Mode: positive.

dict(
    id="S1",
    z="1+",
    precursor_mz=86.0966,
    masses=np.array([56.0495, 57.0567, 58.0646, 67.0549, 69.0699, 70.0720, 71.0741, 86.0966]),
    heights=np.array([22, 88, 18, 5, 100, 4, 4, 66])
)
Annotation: The ion is C5H12N+. Estimated probability 0.95. tR 148 s.
Assigned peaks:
86.0966 C5H12N+ precursor
69.0699 C5H9+ (loss of NH3)
58.0646 C3H8N+ (loss of C2H4)
56.0495 C3H6N+ (loss of C2H6)

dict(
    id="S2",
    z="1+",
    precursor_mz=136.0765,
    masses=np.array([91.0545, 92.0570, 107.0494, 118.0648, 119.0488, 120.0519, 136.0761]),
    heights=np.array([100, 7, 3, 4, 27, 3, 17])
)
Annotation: The ion is C8H10NO+. Possibly formed in the source. Estimated probability 1.00. tR 148 s.
Assigned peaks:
136.0761 C8H10NO+ precursor
119.0488 C8H7O+ (loss of NH3)
91.0545 C7H7+ (loss of CH3NO)

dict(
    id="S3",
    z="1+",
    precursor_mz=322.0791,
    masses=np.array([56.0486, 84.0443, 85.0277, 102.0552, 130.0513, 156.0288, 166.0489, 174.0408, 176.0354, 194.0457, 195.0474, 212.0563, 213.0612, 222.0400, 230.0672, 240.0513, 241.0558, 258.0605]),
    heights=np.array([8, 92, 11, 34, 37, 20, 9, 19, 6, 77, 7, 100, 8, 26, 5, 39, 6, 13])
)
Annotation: C11H16NO10+; most likely C11H15NO10 as [M+H]+. No structure assigned. Likely class: Carboxylic acids and derivatives. Estimated probability 0.99. tR 167 s.
Assigned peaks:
258.0605 C10H12NO7+ (loss of CH2O2 + H2O)
240.0513 C10H10NO6+ (loss of CH6O4)
230.0672 C9H12NO6+ (loss of C2H4O4)
222.0400 C10H8NO5+
212.0563 C9H10NO5+
194.0457 C9H8NO4+
176.0354 C9H6NO3+
174.0408 C6H8NO5+
156.0288 C6H6NO4+
102.0552 C4H8NO2+
85.0277 C4H5O2+
84.0443 C4H6NO+
56.0486 C3H6N+
Candidates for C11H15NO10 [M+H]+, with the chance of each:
O=C(O)CCC(NC(=O)CC(O)(CC(=O)O)C(=O)O)C(=O)O: 30%
O=C(O)CCC(NC(=O)C(O)(CC(=O)O)CC(=O)O)C(=O)O: 23%
NC(CCC(=O)O)C(=O)OC(CC(=O)O)(CC(=O)O)C(=O)O: 5%
none of these: 42%

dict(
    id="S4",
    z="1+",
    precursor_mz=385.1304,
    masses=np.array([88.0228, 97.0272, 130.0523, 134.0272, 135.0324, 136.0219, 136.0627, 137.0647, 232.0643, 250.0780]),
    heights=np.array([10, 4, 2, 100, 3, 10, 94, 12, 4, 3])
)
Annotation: Putatively S-adenosylhomocysteine (C14H20N6O5S, [M+H]+): Nc1ncnc2c1ncn2C1OC(CSCCC(N)C(=O)O)C(O)C1O. Class: Nucleosides, nucleotides, and analogues > 5-deoxyribonucleosides. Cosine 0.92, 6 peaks. tR 184 s.
Assigned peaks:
136.0627 C5H6N5+ protonated adenine
134.0272 C4H8NO2S+ (piece *SCCC(N)C(=O)O)
88.0228 C3H6NS+

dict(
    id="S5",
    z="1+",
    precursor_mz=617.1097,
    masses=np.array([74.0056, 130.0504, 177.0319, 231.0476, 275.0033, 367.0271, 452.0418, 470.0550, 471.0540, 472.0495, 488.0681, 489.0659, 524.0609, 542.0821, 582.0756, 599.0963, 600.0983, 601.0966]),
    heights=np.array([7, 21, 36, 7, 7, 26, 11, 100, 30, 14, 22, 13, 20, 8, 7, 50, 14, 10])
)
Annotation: Level 4: C19H22F2N4O17 | [M+H]+. tR 196 s.
Assigned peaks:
599.0963 C19H21F2N4O16+ (loss of H2O)
542.0821 C18H21FNO17+ (loss of CH2FN3)
130.0504 C5H8NO3+

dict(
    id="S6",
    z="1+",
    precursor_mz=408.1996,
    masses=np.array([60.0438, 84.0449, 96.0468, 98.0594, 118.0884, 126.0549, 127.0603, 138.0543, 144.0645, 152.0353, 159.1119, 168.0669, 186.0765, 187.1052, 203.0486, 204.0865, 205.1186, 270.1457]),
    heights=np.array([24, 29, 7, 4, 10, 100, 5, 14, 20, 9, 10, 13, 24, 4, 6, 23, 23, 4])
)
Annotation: C16H30N3O9+; most likely C16H29N3O9 as [M+H]+. No structure assigned. Likely class: Organooxygen compounds. Estimated probability 0.97. tR 200 s.
Assigned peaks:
205.1186 C8H17N2O4+
204.0865 C8H14NO5+
186.0765 C8H12NO4+
168.0669 C8H10NO3+
159.1119 C7H15N2O2+
152.0353 C7H6NO3+
138.0543 C7H8NO2+
126.0549 C6H8NO2+
84.0449 C4H6NO+
60.0438 C2H6NO+
Candidates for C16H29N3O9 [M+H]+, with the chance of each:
CC(=O)NC1C(OCC(N)C(=O)NC(C(=O)O)C(C)C)OC(CO)C(O)C1O (in silico): 20%
none of these: 80%

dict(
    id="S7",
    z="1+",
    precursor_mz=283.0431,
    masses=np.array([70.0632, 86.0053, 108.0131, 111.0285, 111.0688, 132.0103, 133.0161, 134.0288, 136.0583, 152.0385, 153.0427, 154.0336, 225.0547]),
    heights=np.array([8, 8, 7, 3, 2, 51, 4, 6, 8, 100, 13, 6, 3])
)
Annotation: Unknown. tR 201 s.

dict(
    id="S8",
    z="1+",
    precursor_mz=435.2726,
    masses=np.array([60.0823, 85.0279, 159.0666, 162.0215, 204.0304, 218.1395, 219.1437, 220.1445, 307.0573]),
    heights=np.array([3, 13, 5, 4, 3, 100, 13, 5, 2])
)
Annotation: Not annotated. tR 216 s.

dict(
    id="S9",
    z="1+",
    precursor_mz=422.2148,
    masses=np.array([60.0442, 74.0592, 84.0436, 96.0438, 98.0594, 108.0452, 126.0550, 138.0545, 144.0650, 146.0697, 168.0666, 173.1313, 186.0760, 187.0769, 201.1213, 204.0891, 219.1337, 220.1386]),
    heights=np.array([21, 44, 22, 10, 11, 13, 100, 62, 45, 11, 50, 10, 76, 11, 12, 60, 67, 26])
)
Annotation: C17H32N3O9+; most likely C17H31N3O9 as [M+H]+. No structure assigned. Likely class: Organooxygen compounds. Estimated probability 0.91. tR 220 s.
Assigned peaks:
219.1337 C9H19N2O4+
204.0891 C11H12N2O2+•
186.0760 C8H12NO4+
168.0666 C8H10NO3+
144.0650 C6H10NO3+
138.0545 C7H8NO2+
126.0550 C6H8NO2+
108.0452 C6H6NO+
98.0594 C5H8NO+
96.0438 C5H6NO+
84.0436 C4H6NO+
74.0592 C3H8NO+
60.0442 C2H6NO+
Candidates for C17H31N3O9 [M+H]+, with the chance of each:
CC(=O)NC1C(OC(C)C(N)C(=O)NC(C(=O)O)C(C)C)OC(CO)C(O)C1O (in silico): 17%
none of these: 83%

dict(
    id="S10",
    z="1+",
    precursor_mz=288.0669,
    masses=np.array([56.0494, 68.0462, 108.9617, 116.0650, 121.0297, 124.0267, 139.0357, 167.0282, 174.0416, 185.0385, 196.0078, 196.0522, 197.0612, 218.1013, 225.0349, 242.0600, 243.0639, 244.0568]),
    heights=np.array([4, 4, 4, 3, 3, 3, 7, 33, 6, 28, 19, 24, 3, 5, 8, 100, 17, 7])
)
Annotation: C10H14N3O5S+; most likely C10H13N3O5S as [M+H]+. No structure assigned. Likely class: Carboxylic acids and derivatives. Estimated probability 0.96. tR 224 s.
Assigned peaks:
242.0600 C9H12N3O3S+ (loss of CH2O2)
196.0078 C8H6NO3S+ (loss of C2H8N2O2)
185.0385 C7H9N2O2S+
167.0282 C7H7N2OS+
139.0357 C2H7N2O5+
Candidates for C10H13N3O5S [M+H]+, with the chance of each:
NC(CCc1nc(C(=O)NCC(=O)O)cs1)C(=O)O: 34%
none of these: 66%

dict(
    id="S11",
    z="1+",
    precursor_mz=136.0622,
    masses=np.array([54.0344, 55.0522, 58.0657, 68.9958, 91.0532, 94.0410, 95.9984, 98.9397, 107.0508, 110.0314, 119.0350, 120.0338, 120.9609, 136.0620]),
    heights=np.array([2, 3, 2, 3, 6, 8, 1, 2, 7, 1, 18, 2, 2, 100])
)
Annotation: The ion is C5H6N5+. Likely class: Imidazopyrimidines. Estimated probability 0.99. tR 233 s.
Assigned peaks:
136.0620 C5H6N5+ precursor
119.0350 C5H3N4+ (loss of NH3)
94.0410 C4H4N3+ (loss of CH2N2)
54.0344 C3H4N+ (loss of C2H2N4)

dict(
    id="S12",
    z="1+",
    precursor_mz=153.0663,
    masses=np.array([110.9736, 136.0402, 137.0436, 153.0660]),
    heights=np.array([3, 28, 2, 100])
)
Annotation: C7H9N2O2+; most likely C7H8N2O2 as [M+H]+. No structure assigned. Estimated probability 0.98. tR 258 s.
Assigned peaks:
153.0660 C7H9N2O2+ precursor
136.0402 C7H6NO2+ (loss of NH3)
Candidates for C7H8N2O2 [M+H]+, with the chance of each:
N1-Methyl-4-pyridone-3-carboxamide, Cn1ccc(=O)c(C(N)=O)c1: 44%
none of these: 56%

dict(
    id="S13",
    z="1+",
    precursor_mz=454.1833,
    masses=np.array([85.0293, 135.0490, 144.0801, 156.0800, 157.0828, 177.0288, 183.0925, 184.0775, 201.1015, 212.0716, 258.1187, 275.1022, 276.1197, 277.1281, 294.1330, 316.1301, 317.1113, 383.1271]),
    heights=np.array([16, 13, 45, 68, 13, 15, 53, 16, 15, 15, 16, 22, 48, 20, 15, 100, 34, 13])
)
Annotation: C20H28N3O9+; most likely C20H27N3O9 as [M+H]+. No structure assigned. Estimated probability 0.93. tR 330 s.
Assigned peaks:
383.1271 C20H19N2O6+ (loss of H9NO3)
317.1113 C13H19NO8+•
316.1301 C16H18N3O4+
294.1330 C15H20NO5+
277.1281 C12H21O7+
276.1197 C10H18N3O6+
275.1022 C14H15N2O4+
258.1187 C8H20NO8+
212.0716 C13H10NO2+
201.1015 C12H13N2O+
183.0925 C12H11N2+
177.0288 C8H5N2O3+
156.0800 C11H10N+
144.0801 C10H10N+
85.0293 C4H5O2+

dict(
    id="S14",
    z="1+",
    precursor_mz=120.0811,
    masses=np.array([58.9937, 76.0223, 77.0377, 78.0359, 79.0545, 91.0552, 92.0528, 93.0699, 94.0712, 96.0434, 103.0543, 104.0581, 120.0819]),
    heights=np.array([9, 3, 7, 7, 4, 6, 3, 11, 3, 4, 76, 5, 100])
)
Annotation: The ion is C8H10N+. Estimated probability 1.00. tR 334 s.
Assigned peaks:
120.0819 C8H10N+ precursor
103.0543 C8H7+ (loss of NH3)
93.0699 C7H9+ (loss of HCN)
91.0552 C7H7+ (loss of CH3N)
79.0545 C6H7+ (loss of C2H3N)
77.0377 C6H5+ (loss of C2H5N)

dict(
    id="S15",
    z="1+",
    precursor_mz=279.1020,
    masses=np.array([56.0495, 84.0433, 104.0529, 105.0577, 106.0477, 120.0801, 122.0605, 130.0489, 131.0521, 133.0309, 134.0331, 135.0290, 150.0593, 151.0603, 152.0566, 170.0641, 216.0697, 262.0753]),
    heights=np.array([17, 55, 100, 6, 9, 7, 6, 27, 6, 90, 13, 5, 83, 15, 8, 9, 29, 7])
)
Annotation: Neutral formula C10H18N2O5S ([M+H]+); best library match gamma-Glutamylmethionine, SMILES CSCCC(N=C(O)CCC(N)C(=O)O)C(=O)O. Regioisomers cannot be ruled out by MS2. Compound class: Organic acids and derivatives / Carboxylic acids and derivatives. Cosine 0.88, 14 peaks. tR 339 s.
Assigned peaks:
262.0753 C10H16NO5S+ (loss of NH3)
216.0697 C9H14NO3S+ (loss of CH5NO2)
170.0641 C8H12NOS+
150.0593 C5H12NO2S+
133.0309 C5H9O2S+ (piece *C(CCSC)C(=O)O)
122.0605 C7H8NO+
104.0529 C4H10NS+
56.0495 C3H6N+

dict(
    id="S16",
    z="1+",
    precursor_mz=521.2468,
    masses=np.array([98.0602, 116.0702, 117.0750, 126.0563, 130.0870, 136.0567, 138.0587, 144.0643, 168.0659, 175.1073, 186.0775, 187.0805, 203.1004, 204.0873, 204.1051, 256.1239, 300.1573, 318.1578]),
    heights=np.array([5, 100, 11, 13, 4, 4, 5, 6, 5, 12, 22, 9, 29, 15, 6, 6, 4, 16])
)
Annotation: C21H37N4O11+; most likely C21H36N4O11 as [M+H]+. No structure assigned. Likely class: Carboxylic acids and derivatives. Estimated probability 0.96. tR 349 s.
Assigned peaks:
204.0873 C8H14NO5+
186.0775 C8H12NO4+
175.1073 C7H15N2O3+
168.0659 C8H10NO3+
130.0870 C6H12NO2+
126.0563 C6H8NO2+
116.0702 C5H10NO2+
98.0602 C5H8NO+

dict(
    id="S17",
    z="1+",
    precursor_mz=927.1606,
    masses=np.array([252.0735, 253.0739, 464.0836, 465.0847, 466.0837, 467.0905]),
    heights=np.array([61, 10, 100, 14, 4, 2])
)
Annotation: Unknown. tR 352 s.

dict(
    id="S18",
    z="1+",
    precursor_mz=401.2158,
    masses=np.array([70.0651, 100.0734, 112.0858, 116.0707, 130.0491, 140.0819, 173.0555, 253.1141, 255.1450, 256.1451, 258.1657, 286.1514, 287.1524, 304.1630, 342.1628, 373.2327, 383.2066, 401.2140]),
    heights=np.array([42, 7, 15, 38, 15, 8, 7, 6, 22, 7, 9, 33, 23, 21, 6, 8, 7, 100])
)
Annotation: C16H29N6O6+; most likely C16H28N6O6 as [M+H]+. No structure assigned. Estimated probability 0.98. tR 362 s.
Assigned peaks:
401.2140 C16H29N6O6+ precursor
383.2066 C16H27N6O5+ (loss of H2O)
342.1628 C13H22N6O5+•
304.1630 C11H22N5O5+ (loss of C5H7NO)
287.1524 C15H19N4O2+
286.1514 C11H20N5O4+
256.1451 C15H18N3O+
255.1450 C11H19N4O3+
253.1141 C7H17N4O6+
173.0555 C6H9N2O4+
140.0819 C6H10N3O+
116.0707 C5H10NO2+
70.0651 C4H8N+

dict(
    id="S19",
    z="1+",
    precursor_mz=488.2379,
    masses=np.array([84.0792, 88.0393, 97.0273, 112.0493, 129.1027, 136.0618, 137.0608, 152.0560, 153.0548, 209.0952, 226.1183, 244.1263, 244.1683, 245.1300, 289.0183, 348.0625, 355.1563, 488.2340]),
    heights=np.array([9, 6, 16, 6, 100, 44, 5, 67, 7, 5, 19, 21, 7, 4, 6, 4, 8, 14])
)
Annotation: C20H34N5O9+; most likely C20H33N5O9 as [M+H]+. No structure assigned. Likely class: Polypeptides. Estimated probability 0.94. tR 364 s.
Assigned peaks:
488.2340 C20H34N5O9+ precursor
244.1263 C5H18N5O6+
226.1183 C10H16N3O3+
153.0548 C8H9O3+
137.0608 C8H9O2+
129.1027 C6H13N2O+
97.0273 C3H3N3O+•
88.0393 C3H6NO2+
Candidates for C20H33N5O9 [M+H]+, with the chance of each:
Ac-SDKP, CC(=O)NC(CO)C(=O)NC(CC(=O)O)C(=O)NC(CCCCN)C(=O)N1CCCC1C(=O)O: 50%
NCCCCC(NC(=O)C(CC(=O)O)NC(=O)C(N)CCC(=O)O)C(=O)N1CCCC1C(=O)O (in silico): 6%
none of these: 44%

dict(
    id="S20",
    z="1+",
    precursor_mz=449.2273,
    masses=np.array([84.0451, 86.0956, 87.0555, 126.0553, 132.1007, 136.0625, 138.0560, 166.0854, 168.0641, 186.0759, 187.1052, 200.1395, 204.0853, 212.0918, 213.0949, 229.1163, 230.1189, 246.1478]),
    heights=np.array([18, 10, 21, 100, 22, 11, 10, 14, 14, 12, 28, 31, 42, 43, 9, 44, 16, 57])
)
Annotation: C18H33N4O9+; most likely C18H32N4O9 as [M+H]+. No structure assigned. Estimated probability 0.96. tR 382 s.
Assigned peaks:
212.0918 C10H14NO4+
200.1395 C9H18N3O2+
186.0759 C8H12NO4+
138.0560 C7H8NO2+
136.0625 C7H8N2O+•
126.0553 C6H8NO2+
87.0555 C3H7N2O+
86.0956 C5H12N+
84.0451 C4H6NO+
Candidates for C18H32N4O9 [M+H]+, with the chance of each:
CC(=O)NC1C(NC(=O)CC(N)C(=O)NC(CC(C)C)C(=O)O)OC(CO)C(O)C1O (in silico): 10%
CCC(C)C(NC(=O)C(N)CC(=O)NC1OC(CO)C(O)C(O)C1NC(C)=O)C(=O)O (in silico): 3%
none of these: 87%

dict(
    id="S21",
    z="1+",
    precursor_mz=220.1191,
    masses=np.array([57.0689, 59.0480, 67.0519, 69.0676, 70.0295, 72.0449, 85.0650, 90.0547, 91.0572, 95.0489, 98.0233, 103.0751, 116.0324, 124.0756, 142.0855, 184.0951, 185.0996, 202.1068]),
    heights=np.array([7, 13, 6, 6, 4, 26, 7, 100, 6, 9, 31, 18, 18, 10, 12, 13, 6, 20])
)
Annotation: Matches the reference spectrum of pantothenic acid. Formula C9H17NO5, ion [M+H]+, structure CC(C)(CO)C(O)C(=O)NCCC(=O)O. Class: Organic oxygen compounds > Organooxygen compounds. tR 391 s.
Assigned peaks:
202.1068 C9H16NO4+ (loss of H2O)
142.0855 C7H12NO2+ (loss of C2H6O3)
124.0756 C7H10NO+ (loss of C2H8O4)
103.0751 C5H11O2+ (piece *C(O)C(C)(C)CO)
98.0233 C4H4NO2+
95.0489 C6H7O+
90.0547 C3H8NO2+
85.0650 C5H9O+
72.0449 C3H6NO+
70.0295 C3H4NO+
57.0689 C4H9+

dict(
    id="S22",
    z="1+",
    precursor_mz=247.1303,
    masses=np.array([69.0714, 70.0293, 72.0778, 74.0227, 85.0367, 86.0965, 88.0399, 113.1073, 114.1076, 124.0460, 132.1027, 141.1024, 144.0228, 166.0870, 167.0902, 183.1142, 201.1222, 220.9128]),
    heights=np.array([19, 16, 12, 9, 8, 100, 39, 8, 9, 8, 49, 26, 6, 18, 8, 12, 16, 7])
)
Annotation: [M+H]+ of C10H18N2O5. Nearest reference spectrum aspartylleucine, CC(C)CC(NC(=O)C(N)CC(=O)O)C(=O)O; the fit is partial, so an isomer is as likely. Class: Carboxylic acids and derivatives. tR 393 s.
Assigned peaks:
183.1142 C9H15N2O2+ (loss of CH2O2 + H2O)
166.0870 C9H12NO2+ (loss of CH7NO3)
141.1024 C7H13N2O+
132.1027 C6H14NO2+
113.1073 C6H13N2+
88.0399 C3H6NO2+
86.0965 C5H12N+
70.0293 C3H4NO+

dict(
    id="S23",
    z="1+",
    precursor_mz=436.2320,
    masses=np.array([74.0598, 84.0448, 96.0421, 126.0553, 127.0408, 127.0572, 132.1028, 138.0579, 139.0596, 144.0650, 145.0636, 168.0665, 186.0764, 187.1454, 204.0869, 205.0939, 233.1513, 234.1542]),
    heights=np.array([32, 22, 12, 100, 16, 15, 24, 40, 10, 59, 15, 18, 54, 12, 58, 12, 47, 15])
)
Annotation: C18H34N3O9+; most likely C18H33N3O9 as [M+H]+. No structure assigned. Likely class: Organooxygen compounds. Estimated probability 0.98. tR 397 s.
Assigned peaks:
233.1513 C10H21N2O4+
204.0869 C8H14NO5+
187.1454 C9H19N2O2+
186.0764 C8H12NO4+
168.0665 C8H10NO3+
145.0636 C8H7N3+•
144.0650 C6H10NO3+
132.1028 C6H14NO2+
127.0408 C9H5N+•
126.0553 C6H8NO2+
84.0448 C4H6NO+
74.0598 C3H8NO+
Candidates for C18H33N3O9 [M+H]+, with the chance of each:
CC(=O)NC1C(OC(C)C(N)C(=O)NC(CC(C)C)C(=O)O)OC(CO)C(O)C1O (in silico): 10%
CCC(C)C(NC(=O)C(N)C(C)OC1OC(CO)C(O)C(O)C1NC(C)=O)C(=O)O (in silico): 6%
none of these: 84%

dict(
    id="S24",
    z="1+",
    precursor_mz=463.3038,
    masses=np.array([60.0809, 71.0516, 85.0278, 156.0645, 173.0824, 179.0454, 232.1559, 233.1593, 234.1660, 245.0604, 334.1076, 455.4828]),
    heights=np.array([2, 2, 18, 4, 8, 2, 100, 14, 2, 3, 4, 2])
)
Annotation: The ion is C22H43N2O8+. Estimated probability 0.97. tR 398 s.
Assigned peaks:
232.1559 C11H22NO4+
85.0278 C4H5O2+

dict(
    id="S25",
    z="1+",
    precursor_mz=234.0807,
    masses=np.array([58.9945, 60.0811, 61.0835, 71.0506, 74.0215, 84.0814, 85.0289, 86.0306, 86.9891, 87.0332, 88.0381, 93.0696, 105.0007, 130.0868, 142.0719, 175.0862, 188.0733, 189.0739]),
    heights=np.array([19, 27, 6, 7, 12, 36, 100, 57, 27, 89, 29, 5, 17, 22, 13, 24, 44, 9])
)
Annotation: C9H16NO4S+; most likely C9H15NO4S as [M+H]+. No structure assigned. Likely class: Carboxylic acids and derivatives. Estimated probability 0.98. tR 406 s.
Assigned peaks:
188.0733 C8H14NO2S+ (loss of CH2O2)
130.0868 C6H12NO2+
105.0007 C3H5O2S+
93.0696 C7H9+
86.9891 C3H3OS+
85.0289 C4H5O2+
84.0814 C5H10N+
60.0811 C3H10N+
58.9945 C2H3S+
Candidates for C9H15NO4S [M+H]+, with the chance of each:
CC(C)CC1(C(=O)O)NC(C(=O)O)CS1 (in silico): 18%
none of these: 82%

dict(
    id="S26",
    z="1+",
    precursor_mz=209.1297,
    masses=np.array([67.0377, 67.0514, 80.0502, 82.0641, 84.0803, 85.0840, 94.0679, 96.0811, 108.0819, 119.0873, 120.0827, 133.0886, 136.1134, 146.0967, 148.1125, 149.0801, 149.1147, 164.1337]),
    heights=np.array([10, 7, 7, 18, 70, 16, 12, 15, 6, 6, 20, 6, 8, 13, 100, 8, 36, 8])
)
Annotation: The ion is C11H17N2O2+. Estimated probability 0.95. tR 413 s.
Assigned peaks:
148.1125 C10H14N+ (loss of CH3NO2)
146.0967 C10H12N+ (loss of CH5NO2)
136.1134 C9H14N+ (loss of C2H3NO2)
108.0819 C7H10N+
96.0811 C6H10N+
84.0803 C5H10N+
80.0502 C5H6N+

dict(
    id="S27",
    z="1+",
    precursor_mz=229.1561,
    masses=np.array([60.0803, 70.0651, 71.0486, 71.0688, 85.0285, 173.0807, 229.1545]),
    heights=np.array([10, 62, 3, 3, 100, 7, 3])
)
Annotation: The ion is C11H21N2O3+. Estimated probability 0.98. tR 416 s.
Assigned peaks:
229.1545 C11H21N2O3+ precursor
85.0285 C4H5O2+
70.0651 C4H8N+
60.0803 C3H10N+

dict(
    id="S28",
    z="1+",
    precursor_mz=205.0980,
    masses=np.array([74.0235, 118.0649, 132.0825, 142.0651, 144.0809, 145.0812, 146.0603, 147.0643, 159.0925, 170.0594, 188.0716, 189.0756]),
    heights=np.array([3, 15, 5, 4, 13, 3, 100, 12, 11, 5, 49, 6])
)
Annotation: Putatively Tryptophan (C11H12N2O2, [M+H]+): NC(Cc1c[nH]c2ccccc12)C(=O)O Isomers are not excluded. (Organoheterocyclic compounds > Indoles and derivatives). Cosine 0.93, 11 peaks. tR 432 s.
Assigned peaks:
188.0716 C11H10NO2+ (loss of NH3)
170.0594 C11H8NO+ (loss of H2O + NH3)
159.0925 C10H11N2+ tryptophan immonium
146.0603 C9H8NO+ (loss of C2H5NO)
144.0809 C10H10N+ (loss of CH3NO2)
142.0651 C10H8N+ (loss of CH5NO2)
118.0649 C8H8N+ (piece *c1c[nH]c2ccccc12)
74.0235 C2H4NO2+

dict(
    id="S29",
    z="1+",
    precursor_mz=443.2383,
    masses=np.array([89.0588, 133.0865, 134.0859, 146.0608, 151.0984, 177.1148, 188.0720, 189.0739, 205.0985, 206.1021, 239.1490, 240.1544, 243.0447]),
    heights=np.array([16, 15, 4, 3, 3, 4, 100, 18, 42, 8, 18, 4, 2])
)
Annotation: Unassigned. tR 435 s.

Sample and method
Sample origin: Homo sapiens
Instrument: 6545 Q-TOF LC/MS
Preparation in this study: 5 million A549 cells extracted with cold methanol/water, lyophilized, redissolved in acetonitrile/water; Agilent 1290 UHPLC with Poroshell 120 SB-C18 column, Agilent 6545 Q-TOF.
Material: lung cancer cell lysate
Strain: A549
Dataset: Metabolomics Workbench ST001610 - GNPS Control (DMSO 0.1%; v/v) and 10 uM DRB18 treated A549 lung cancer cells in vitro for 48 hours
